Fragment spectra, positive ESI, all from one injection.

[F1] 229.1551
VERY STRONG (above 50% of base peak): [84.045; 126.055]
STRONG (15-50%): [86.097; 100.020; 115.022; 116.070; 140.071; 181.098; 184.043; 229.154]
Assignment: Likely formula C11H20N2O3 ([M+H]+, ion C11H21N2O3+). Likely class: Carboxylic acids and derivatives. RT 1.4 min.
Peak formulas, by exact mass: 84.045 C4H6NO+ | 86.097 C5H12N+ | 116.070 C5H10NO2+ | 126.055 C6H8NO2+ | 140.071 C7H10NO2+ | 181.098 C9H13N2O2+ | 229.154 precursor

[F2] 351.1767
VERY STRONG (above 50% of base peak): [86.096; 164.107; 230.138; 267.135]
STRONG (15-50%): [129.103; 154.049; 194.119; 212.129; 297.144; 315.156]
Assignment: Likely formula C14H26N2O8 ([M+H]+, ion C14H27N2O8+). Likely class: Carboxylic acids and derivatives. RT 1.0 min.
Peak formulas, by exact mass: 86.096 C5H12N+ | 129.103 C6H13N2O+ | 154.049 C7H8NO3+ | 164.107 C10H14NO+ | 212.129 C11H18NO3+ | 230.138 C11H20NO4+ | 267.135 C13H19N2O4+ | 297.144 C14H21N2O5+ | 315.156 C14H23N2O6+
Structure candidates for C14H26N2O8 [M+H]+, most likely first: CC(C)CC(NCC(=O)C(O)C(O)C(O)CO)C(=O)NCC(=O)O (in silico) (0.10) | CCC(C)C(NCC(=O)C(O)C(O)C(O)CO)C(=O)NCC(=O)O (in silico) (0.04) | not listed (0.86)

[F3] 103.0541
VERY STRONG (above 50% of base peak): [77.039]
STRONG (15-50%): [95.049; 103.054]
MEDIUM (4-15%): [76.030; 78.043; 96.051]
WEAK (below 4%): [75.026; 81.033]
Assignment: Ion formula C8H7+; adduct and structure open. RT 1.1 min.
Peak formulas, by exact mass: 77.039 C6H5+ | 103.054 precursor

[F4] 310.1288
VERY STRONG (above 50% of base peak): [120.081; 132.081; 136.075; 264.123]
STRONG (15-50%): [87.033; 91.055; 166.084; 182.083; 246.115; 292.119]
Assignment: Ion formula C15H20NO6+; adduct and structure open. Likely class: Carboxylic acids and derivatives. RT 1.1 min.
Peak formulas, by exact mass: 120.081 C8H10N+ | 132.081 C9H10N+ | 136.075 C8H10NO+ | 264.123 C14H18NO4+ | 292.119 C15H18NO5+
Structure candidates for C15H21NO7 [M+H-H2O]+, most likely first: O=CC(NC(Cc1ccccc1)C(=O)O)C(O)C(O)C(O)CO (0.27) | not listed (0.73)

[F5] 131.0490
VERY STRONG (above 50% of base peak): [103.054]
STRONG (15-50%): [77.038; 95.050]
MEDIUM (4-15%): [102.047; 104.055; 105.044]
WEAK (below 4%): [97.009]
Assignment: Ion formula C9H7O+; adduct and structure open. RT 1.1 min.
Peak formulas, by exact mass: 77.038 C6H5+ | 103.054 C8H7+

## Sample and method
Organism: Lactobacillus vaginalis
MS platform: maXis
Sample: time: 72 h anaerobic incubation; strain: Lactobacillus vaginalis EX336960VC05; medium: reinforced clostridial medium with bile salts; method: polar C18 reverse phase, positive ESI, maXis Q-ToF; material: bacterial culture; extract: methanol
Title: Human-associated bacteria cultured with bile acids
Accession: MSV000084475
